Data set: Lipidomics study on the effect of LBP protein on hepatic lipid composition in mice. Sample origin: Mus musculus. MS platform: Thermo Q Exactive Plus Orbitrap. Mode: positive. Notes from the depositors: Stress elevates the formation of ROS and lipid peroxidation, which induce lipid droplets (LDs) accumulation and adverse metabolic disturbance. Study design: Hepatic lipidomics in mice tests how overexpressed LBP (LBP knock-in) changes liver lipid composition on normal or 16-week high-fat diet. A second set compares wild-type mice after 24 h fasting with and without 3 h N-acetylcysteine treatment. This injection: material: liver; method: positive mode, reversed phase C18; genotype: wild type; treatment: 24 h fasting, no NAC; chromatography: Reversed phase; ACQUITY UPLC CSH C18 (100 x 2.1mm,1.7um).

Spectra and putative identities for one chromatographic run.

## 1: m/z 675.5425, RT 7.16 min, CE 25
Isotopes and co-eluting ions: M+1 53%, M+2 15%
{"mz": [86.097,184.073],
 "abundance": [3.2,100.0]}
Likely formula C37H75N2O6P ([M+H]+, ion C37H76N2O6P+). Confidence 0.96.
Annotated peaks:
  184.073 C5H15NO4P+

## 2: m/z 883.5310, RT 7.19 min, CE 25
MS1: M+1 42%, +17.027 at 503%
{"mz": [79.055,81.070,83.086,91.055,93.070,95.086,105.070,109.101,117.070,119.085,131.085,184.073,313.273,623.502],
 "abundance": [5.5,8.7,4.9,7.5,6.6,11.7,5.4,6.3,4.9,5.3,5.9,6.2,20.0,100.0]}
Lipid PI 38:6 (C47H79O13P, [M+H]+); chains and positions are not fixed. Confidence 0.97.
Annotated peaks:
  79.055 C6H7+
  81.070 C6H9+
  83.086 C6H11+
  91.055 C7H7+
  93.070 C7H9+
  95.086 C7H11+
  105.070 C8H9+
  109.101 C8H13+
  117.070 C9H9+
  119.085 C9H11+
  131.085 C10H11+

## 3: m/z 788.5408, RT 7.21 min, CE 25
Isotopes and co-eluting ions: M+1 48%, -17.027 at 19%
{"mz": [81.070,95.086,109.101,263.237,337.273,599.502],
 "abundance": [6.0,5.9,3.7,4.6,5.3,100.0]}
phosphatidylglycerol (or its isomer BMP); PG 36:4; C42H75O10P; [M+NH4]+. Only the total of carbons and double bonds is known.
Annotated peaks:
  81.070 C6H9+
  95.086 C7H11+
  263.237 C18H31O+
  599.502 C39H67O4+

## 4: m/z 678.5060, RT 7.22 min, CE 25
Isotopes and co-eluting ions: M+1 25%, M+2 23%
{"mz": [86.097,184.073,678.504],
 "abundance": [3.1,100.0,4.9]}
Likely formula C36H72NO8P ([M+H]+, ion C36H73NO8P+). Likely class: Glycerophospholipids. Confidence 1.00.
Annotated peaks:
  184.073 C5H15NO4P+
  678.504 C36H73NO8P+ precursor

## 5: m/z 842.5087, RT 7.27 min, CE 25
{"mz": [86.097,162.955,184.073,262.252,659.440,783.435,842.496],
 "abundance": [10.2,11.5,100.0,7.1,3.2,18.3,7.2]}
Lipid PC 38:7 (C46H78NO8P, [M+K]+); chains and positions are not fixed. This ion alone may not settle the call. Confidence 0.92.
Annotated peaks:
  86.097 C5H12N+
  162.955 C2H5KO4P+
  262.252 C18H32N+
  783.435 C43H69KO8P+

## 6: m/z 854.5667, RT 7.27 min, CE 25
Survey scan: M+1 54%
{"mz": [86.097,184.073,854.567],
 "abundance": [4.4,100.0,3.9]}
Lipid PC 42:10 (C50H80NO8P, [M+H]+); chains and positions are not fixed. Confidence 0.98.
Annotated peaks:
  86.097 C5H12N+
  184.073 C5H15NO4P+
  854.567 C50H81NO8P+ precursor

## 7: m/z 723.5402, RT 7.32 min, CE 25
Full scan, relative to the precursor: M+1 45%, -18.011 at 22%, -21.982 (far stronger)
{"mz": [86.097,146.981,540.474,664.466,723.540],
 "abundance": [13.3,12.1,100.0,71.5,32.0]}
Lipid SM 34:2;O2 (C39H77N2O6P, [M+Na]+); chains and positions are not fixed. Confidence 0.99.
Annotated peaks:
  86.097 C5H12N+
  146.981 C2H5NaO4P+
  540.474 C34H63NNaO2+
  664.466 C36H68NNaO6P+
  723.540 C39H77N2NaO6P+ precursor

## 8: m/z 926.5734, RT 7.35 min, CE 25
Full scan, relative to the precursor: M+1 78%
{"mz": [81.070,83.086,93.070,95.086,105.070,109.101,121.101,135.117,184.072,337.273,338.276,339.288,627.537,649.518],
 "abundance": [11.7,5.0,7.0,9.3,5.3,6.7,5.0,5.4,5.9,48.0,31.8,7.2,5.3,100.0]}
phosphatidylinositol; PI 40:7; C49H81O13P; [M+NH4]+.
Annotated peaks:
  81.070 C6H9+
  83.086 C6H11+
  93.070 C7H9+
  95.086 C7H11+
  105.070 C8H9+
  109.101 C8H13+
  121.101 C9H13+
  135.117 C10H15+
  337.273 C21H37O3+
  627.537 C41H71O4+

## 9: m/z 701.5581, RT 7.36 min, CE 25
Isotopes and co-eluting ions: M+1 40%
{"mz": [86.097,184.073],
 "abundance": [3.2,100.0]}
Likely formula C39H77N2O6P ([M+H]+, ion C39H78N2O6P+). Confidence 1.00.
Annotated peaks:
  184.073 C5H15NO4P+

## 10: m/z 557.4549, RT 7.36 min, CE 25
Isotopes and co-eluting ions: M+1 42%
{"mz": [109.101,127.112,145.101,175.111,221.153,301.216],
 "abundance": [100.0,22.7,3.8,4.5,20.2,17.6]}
Ion formula C36H61O4+; adduct and structure open. Confidence 0.96.
Annotated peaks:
  109.101 C8H13+
  127.112 C8H15O+
  175.111 C12H15O+
  221.153 C14H21O2+
  301.216 C20H29O2+

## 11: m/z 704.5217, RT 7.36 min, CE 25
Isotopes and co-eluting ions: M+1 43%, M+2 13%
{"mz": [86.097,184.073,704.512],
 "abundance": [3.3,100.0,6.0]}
Level 3: PC 30:1 | C38H74NO8P | [M+H]+.
Annotated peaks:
  184.073 C5H15NO4P+

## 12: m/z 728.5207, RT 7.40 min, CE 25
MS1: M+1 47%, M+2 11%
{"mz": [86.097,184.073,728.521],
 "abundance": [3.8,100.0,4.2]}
Lipid PC 32:3 (C40H74NO8P, [M+H]+); chains and positions are not fixed. Confidence 0.97.
Annotated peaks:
  184.073 C5H15NO4P+
  728.521 C40H75NO8P+ precursor

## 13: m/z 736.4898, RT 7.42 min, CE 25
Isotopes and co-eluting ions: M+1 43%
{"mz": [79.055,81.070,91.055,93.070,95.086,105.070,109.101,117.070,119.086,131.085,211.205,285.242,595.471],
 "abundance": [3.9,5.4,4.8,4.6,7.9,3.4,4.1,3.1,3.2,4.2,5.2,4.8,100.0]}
Level 3: PE 36:6 | C41H70NO8P | [M+H]+.
Annotated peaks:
  81.070 C6H9+
  91.055 C7H7+
  93.070 C7H9+
  95.086 C7H11+
  109.101 C8H13+
  131.085 C10H11+
  211.205 C14H27O+
  285.242 C17H33O3+

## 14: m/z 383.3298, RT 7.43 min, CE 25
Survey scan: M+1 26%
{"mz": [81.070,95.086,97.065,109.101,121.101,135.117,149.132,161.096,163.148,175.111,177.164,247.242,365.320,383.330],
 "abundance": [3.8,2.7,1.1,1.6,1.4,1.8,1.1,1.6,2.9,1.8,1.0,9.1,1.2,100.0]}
C27H42O, seen as [M+H]+. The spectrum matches Cholest-4,6-Dien-3-One, CC(C)CCCC(C)C1CCC2C3C=CC4=CC(=O)CCC4(C)C3CCC12C (MSI level 2).
Annotated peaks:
  81.070 C6H9+
  95.086 C7H11+
  97.065 C6H9O+
  109.101 C8H13+
  121.101 C9H13+
  135.117 C10H15+
  149.132 C11H17+
  161.096 C11H13O+
  163.148 C12H19+
  175.111 C12H15O+
  177.164 C13H21+
  247.242 C18H31+
  383.330 C27H43O+ precursor

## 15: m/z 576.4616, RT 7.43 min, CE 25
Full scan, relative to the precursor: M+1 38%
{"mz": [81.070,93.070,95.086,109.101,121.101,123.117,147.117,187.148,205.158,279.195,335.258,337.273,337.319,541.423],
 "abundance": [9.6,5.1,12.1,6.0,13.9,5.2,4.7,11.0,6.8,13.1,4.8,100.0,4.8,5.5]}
Level 3: DG 14:3_18:2 | C35H58O5 | [M+NH4]+.
Annotated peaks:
  81.070 C6H9+
  93.070 C7H9+
  95.086 C7H11+
  109.101 C8H13+
  121.101 C9H13+
  123.117 C9H15+
  147.117 C11H15+
  187.148 C14H19+
  205.158 C14H21O+
  335.258 C21H35O3+
  337.273 C21H37O3+

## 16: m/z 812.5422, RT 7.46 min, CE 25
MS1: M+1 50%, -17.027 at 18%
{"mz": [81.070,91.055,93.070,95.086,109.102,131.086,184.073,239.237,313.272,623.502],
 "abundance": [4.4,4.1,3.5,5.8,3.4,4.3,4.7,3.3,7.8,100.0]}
Fragments are those of a phosphatidylglycerol (or its isomer BMP). Mass fits PG 38:6, C44H75O10P, as [M+NH4]+.
Annotated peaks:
  81.070 C6H9+
  91.055 C7H7+
  95.086 C7H11+
  131.086 C10H11+

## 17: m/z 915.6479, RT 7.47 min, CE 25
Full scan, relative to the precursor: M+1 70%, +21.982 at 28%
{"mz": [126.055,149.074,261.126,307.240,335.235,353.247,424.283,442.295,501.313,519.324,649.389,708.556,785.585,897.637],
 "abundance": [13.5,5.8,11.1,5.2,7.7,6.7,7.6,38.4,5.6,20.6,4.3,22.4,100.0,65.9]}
Unassigned.

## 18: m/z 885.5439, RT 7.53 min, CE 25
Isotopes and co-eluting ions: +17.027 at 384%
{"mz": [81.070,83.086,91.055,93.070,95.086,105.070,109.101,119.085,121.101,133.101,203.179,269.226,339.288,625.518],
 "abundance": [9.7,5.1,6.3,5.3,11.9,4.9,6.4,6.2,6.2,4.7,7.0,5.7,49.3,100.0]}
Likely formula C47H81O13P ([M+H]+, ion C47H82O13P+). Likely class: Glycerophospholipids. Confidence 0.96.
Annotated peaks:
  81.070 C6H9+
  83.086 C6H11+
  91.055 C7H7+
  93.070 C7H9+
  95.086 C7H11+
  105.070 C8H9+
  109.101 C8H13+
  119.085 C9H11+
  121.101 C9H13+
  133.101 C10H13+
  203.179 C15H23+
  269.226 C20H29+
  339.288 C21H39O3+

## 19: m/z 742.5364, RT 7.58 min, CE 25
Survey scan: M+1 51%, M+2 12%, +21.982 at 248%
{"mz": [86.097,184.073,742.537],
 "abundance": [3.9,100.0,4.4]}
Likely formula C41H76NO8P ([M+H]+, ion C41H77NO8P+). Confidence 0.98.
Annotated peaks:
  184.073 C5H15NO4P+
  742.537 C41H77NO8P+ precursor

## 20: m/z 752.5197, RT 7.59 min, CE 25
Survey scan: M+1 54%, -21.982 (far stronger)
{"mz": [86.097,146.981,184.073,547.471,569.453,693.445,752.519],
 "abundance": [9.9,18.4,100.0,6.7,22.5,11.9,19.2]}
Ion formula C40H76NNaO8P+; adduct and structure open. Confidence 0.98.
Annotated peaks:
  86.097 C5H12N+
  146.981 C2H5NaO4P+
  693.445 C37H67NaO8P+
  752.519 C40H76NNaO8P+ precursor

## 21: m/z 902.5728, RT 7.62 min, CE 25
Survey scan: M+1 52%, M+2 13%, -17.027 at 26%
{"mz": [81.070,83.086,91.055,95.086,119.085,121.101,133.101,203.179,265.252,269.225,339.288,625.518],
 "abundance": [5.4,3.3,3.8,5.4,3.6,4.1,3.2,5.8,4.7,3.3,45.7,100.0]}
Level 3: PI 38:5 | C47H81O13P | [M+NH4]+.
Annotated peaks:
  81.070 C6H9+
  95.086 C7H11+
  121.101 C9H13+
  203.179 C15H23+
  265.252 C18H33O+
  339.288 C21H39O3+

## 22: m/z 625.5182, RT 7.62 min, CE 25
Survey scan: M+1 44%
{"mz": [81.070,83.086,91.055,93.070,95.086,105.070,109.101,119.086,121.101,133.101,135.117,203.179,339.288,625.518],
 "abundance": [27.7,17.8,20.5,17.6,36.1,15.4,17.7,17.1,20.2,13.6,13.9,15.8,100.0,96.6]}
Ion formula C41H69O4+; adduct and structure open. Likely class: Glycerolipids. Confidence 0.98.
Annotated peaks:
  81.070 C6H9+
  83.086 C6H11+
  91.055 C7H7+
  93.070 C7H9+
  95.086 C7H11+
  105.070 C8H9+
  109.101 C8H13+
  119.086 C9H11+
  121.101 C9H13+
  133.101 C10H13+
  135.117 C10H15+
  203.179 C15H23+
  339.288 C21H39O3+
  625.518 C41H69O4+ precursor

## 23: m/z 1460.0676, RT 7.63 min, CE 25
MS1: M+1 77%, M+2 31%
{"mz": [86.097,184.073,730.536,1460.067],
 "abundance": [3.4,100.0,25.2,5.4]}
Lipid PC 32:2 (C40H76NO8P, [2M+H]+); chains and positions are not fixed. This ion alone may not settle the call. Confidence 0.91.
Annotated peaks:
  184.073 C5H15NO4P+
  1460.067 C80H153N2O16P2+ precursor

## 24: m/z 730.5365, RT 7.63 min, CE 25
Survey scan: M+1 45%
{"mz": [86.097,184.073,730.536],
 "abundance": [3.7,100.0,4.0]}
Ion formula C40H77NO8P+; adduct and structure open. Confidence 1.00.
Annotated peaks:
  184.073 C5H15NO4P+
  730.536 C40H77NO8P+ precursor

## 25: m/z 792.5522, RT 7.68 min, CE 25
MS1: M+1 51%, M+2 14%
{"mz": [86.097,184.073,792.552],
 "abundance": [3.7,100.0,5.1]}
Best ion formula, uncertain: C45H79NO8P+.
Annotated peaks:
  184.073 C5H15NO4P+
  792.552 C45H79NO8P+ precursor

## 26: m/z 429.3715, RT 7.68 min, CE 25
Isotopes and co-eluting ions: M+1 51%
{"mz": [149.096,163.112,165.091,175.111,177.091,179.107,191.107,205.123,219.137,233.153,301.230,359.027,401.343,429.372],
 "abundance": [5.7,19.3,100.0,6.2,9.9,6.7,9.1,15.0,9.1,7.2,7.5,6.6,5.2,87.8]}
Ion formula C29H49O2+; adduct and structure open. Likely class: Prenol lipids. Confidence 0.98.
Annotated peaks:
  149.096 C10H13O+
  163.112 C11H15O+
  165.091 C10H13O2+
  175.111 C12H15O+
  177.091 C11H13O2+
  179.107 C11H15O2+
  191.107 C12H15O2+
  205.123 C13H17O2+
  219.137 C14H19O2+
  233.153 C15H21O2+
  401.343 C27H45O2+
  429.372 C29H49O2+ precursor

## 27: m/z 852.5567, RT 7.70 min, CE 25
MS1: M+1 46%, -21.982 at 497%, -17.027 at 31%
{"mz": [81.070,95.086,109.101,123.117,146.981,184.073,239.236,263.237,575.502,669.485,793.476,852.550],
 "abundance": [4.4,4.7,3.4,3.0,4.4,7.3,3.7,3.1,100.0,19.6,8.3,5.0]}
Likely formula C43H79O13P ([M+NH4]+, ion C43H83NO13P+). Confidence 0.95.
Annotated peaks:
  81.070 C6H9+
  95.086 C7H11+
  184.073 C5H15NO4P+
  575.502 C37H67O4+
  669.485 C38H70O7P+

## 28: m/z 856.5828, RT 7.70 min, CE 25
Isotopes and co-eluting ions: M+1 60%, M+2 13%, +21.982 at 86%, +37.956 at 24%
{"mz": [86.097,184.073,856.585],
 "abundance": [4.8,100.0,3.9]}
Lipid PC 42:9 (C50H82NO8P, [M+H]+); chains and positions are not fixed. Confidence 0.97.
Annotated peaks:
  86.097 C5H12N+
  184.073 C5H15NO4P+
  856.585 C50H83NO8P+ precursor

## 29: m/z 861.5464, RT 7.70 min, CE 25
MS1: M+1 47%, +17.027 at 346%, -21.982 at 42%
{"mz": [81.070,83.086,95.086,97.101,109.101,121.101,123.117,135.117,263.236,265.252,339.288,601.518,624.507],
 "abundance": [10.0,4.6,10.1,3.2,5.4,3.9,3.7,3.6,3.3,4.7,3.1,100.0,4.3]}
Likely formula C45H81O13P ([M+H]+, ion C45H82O13P+). Confidence 0.98.
Annotated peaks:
  81.070 C6H9+
  83.086 C6H11+
  95.086 C7H11+
  109.101 C8H13+
  265.252 C18H33O+
  601.518 C39H69O4+

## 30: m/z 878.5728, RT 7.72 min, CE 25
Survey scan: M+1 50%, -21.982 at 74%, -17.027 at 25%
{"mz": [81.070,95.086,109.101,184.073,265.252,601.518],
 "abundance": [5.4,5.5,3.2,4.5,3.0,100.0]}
Lipid: PI 36:3 (C45H81O13P, [M+NH4]+).
Annotated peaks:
  81.070 C6H9+
  95.086 C7H11+
  601.518 C39H69O4+

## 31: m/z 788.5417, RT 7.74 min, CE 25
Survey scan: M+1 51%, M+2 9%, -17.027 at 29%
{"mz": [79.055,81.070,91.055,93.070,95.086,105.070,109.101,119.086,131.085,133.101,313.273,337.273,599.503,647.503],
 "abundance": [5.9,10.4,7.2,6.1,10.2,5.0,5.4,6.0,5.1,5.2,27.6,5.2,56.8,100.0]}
Fragments are those of a phosphatidylglycerol (or its isomer BMP). Mass fits PG 36:4, C42H75O10P, as [M+NH4]+.
Annotated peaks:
  79.055 C6H7+
  81.070 C6H9+
  91.055 C7H7+
  93.070 C7H9+
  95.086 C7H11+
  105.070 C8H9+
  109.101 C8H13+
  119.086 C9H11+
  131.085 C10H11+
  133.101 C10H13+
  313.273 C19H37O3+
  599.503 C39H67O4+
  647.503 C36H72O7P+

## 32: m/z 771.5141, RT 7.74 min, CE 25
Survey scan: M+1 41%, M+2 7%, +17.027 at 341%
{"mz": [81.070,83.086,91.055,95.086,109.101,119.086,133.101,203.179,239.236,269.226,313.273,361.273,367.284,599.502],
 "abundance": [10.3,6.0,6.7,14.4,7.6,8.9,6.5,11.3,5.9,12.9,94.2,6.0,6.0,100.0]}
Likely formula C42H75O10P ([M+H]+, ion C42H76O10P+). Confidence 0.92.
Annotated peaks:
  81.070 C6H9+
  83.086 C6H11+
  91.055 C7H7+
  95.086 C7H11+
  109.101 C8H13+
  119.086 C9H11+
  133.101 C10H13+
  203.179 C15H23+
  239.236 C16H31O+
  269.226 C20H29+
  361.273 C23H37O3+
  367.284 C22H39O4+
  599.502 C39H67O4+

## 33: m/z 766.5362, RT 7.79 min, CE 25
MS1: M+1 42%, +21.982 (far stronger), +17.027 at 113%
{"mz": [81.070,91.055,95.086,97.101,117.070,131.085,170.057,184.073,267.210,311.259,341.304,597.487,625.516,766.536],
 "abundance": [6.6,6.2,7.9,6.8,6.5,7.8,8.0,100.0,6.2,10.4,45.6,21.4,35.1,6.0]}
Ion formula C43H77NO8P+; adduct and structure open. Likely class: Glycerophospholipids. Confidence 1.00.
Annotated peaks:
  81.070 C6H9+
  91.055 C7H7+
  95.086 C7H11+
  97.101 C7H13+
  117.070 C9H9+
  131.085 C10H11+
  170.057 C4H13NO4P+
  184.073 C5H15NO4P+
  267.210 C20H27+
  311.259 C19H35O3+
  766.536 C43H77NO8P+ precursor
